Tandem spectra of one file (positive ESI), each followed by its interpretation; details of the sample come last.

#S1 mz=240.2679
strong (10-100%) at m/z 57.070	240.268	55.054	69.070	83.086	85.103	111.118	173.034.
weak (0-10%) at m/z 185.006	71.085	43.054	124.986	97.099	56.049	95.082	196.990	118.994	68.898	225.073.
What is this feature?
Ion formula C16H34N+; adduct and structure open. (p = 1.00). RT = 3328 s.
Peak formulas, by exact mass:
240.268 precursor
83.086 C6H11+
71.085 C5H11+
69.070 C5H9+
57.070 C4H9+
56.049 C3H6N+
55.054 C4H7+
43.054 C3H7+

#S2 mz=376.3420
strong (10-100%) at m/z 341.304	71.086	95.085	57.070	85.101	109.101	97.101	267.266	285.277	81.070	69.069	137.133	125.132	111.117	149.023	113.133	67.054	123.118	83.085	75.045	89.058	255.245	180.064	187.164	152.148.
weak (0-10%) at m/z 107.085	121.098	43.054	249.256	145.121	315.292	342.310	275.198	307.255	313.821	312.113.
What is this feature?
Ion formula C21H46NO4+; adduct and structure open. Class: Glycerolipids. (p = 1.00). RT = 3353 s.
Peak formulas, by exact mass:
341.304 C21H41O3+
285.277 C18H37O2+
145.121 C8H17O2+
137.133 C10H17+
125.132 C9H17+
113.133 C8H17+
111.117 C8H15+
109.101 C8H13+
107.085 C8H11+
97.101 C7H13+
95.085 C7H11+
85.101 C6H13+
83.085 C6H11+
81.070 C6H9+
71.086 C5H11+
69.069 C5H9+
67.054 C5H7+
57.070 C4H9+
43.054 C3H7+

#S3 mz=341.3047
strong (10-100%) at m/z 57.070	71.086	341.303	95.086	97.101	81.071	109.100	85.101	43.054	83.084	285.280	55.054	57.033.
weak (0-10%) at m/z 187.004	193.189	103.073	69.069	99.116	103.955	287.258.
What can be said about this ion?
Ion formula C21H41O3+; adduct and structure open. Class: Glycerolipids. (p = 1.00) May be an in-source fragment of S2. RT = 3353 s.
Peak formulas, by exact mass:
341.303 precursor
287.258 C17H35O3+
109.100 C8H13+
99.116 C7H15+
97.101 C7H13+
95.086 C7H11+
85.101 C6H13+
83.084 C6H11+
71.086 C5H11+
57.070 C4H9+
57.033 C3H5O+
55.054 C4H7+
43.054 C3H7+

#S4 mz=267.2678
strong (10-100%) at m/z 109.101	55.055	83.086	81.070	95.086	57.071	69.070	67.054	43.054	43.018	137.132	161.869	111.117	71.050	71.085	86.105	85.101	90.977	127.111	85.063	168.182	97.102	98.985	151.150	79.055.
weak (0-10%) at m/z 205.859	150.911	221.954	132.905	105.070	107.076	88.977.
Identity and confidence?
Ion formula probably C18H35O+. (p = 0.78). RT = 3359 s.
Peak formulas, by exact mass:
137.132 C10H17+
127.111 C8H15O+
111.117 C8H15+
109.101 C8H13+
95.086 C7H11+
85.101 C6H13+
83.086 C6H11+
81.070 C6H9+
71.085 C5H11+
71.050 C4H7O+
69.070 C5H9+
67.054 C5H7+
57.071 C4H9+
55.055 C4H7+
43.054 C3H7+
43.018 C2H3O+

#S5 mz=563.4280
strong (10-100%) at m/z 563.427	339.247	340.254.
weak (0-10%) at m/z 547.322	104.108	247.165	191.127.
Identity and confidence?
No annotation. RT = 3369 s

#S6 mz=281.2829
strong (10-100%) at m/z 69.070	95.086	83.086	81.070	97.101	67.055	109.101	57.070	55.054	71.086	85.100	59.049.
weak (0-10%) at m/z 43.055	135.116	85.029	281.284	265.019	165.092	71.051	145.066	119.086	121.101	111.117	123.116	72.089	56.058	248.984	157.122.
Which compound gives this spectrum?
Ion formula C19H37O+; adduct and structure open. (p = 1.00). RT = 3370 s.
Peak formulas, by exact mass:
281.284 precursor
135.116 C10H15+
123.116 C9H15+
121.101 C9H13+
111.117 C8H15+
109.101 C8H13+
97.101 C7H13+
95.086 C7H11+
85.100 C6H13+
83.086 C6H11+
81.070 C6H9+
71.086 C5H11+
69.070 C5H9+
67.055 C5H7+
59.049 C3H7O+
57.070 C4H9+
55.054 C4H7+
43.055 C3H7+

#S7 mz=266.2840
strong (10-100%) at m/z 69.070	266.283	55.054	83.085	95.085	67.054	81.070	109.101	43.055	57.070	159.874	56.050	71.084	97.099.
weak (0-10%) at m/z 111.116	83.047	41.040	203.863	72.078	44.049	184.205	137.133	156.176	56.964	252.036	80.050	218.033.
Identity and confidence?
Ion formula C18H36N+; adduct and structure open. (p = 1.00). RT = 3371 s.
Peak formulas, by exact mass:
266.283 precursor
184.205 C12H26N+
137.133 C10H17+
111.116 C8H15+
109.101 C8H13+
95.085 C7H11+
83.085 C6H11+
81.070 C6H9+
69.070 C5H9+
67.054 C5H7+
57.070 C4H9+
56.050 C3H6N+
55.054 C4H7+
44.049 C2H6N+
43.055 C3H7+

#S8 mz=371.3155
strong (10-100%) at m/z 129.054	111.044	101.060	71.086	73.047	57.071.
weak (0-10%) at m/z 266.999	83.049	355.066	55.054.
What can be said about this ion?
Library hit: Di(2-ethylhexyl) adipate; C22H42O4; [M+H]+; CCCCC(CC)COC(=O)CCCCC(=O)OCC(CC)CCCC. Belongs to Lipids and lipid-like molecules / Fatty Acyls. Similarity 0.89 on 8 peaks. RT = 3420 s.
Peak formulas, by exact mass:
129.054 C6H9O3+
111.044 C6H7O2+
101.060 C5H9O2+
83.049 C5H7O+
71.086 C5H11+
57.071 C4H9+
55.054 C4H7+

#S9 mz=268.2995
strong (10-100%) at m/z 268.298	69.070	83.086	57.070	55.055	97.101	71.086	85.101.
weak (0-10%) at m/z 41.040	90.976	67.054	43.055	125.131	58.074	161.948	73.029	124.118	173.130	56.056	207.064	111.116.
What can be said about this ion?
Ion formula C18H38N+; adduct and structure open. Class: Harmala alkaloids. (p = 1.00). RT = 3467 s.
Peak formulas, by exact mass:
268.298 precursor
111.116 C8H15+
97.101 C7H13+
85.101 C6H13+
71.086 C5H11+
69.070 C5H9+
67.054 C5H7+
57.070 C4H9+
55.055 C4H7+

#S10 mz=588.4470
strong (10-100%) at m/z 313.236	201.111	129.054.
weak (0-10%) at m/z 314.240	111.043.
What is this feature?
C32H62NO8+; most likely C32H58O8 as [M+NH4]+. No structure assigned. (p = 0.96). RT = 3488 s.
Peak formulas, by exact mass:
313.236 C18H33O4+
201.111 C10H17O4+
129.054 C6H9O3+

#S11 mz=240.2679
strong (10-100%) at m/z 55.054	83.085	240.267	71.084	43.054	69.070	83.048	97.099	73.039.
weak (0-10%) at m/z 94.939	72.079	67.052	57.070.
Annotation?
Ion formula C16H34N+; adduct and structure open. (p = 1.00). RT = 3521 s.
Peak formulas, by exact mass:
240.267 precursor
83.085 C6H11+
71.084 C5H11+
69.070 C5H9+
57.070 C4H9+
55.054 C4H7+
43.054 C3H7+

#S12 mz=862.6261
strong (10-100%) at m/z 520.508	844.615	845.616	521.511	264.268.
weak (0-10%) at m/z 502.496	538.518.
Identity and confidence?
C46H88NO13+; most likely C46H87NO13 as [M+H]+. No structure assigned. Class: Sphingolipids. (p = 0.97). RT = 3613 s.
Peak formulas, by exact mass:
844.615 C46H86NO12+
538.518 C34H68NO3+
520.508 C34H66NO2+
502.496 C34H64NO+
264.268 C18H34N+

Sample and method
Organism or sample type: Homo sapiens
Mass spectrometer: 6545 Q-TOF LC/MS
Dataset: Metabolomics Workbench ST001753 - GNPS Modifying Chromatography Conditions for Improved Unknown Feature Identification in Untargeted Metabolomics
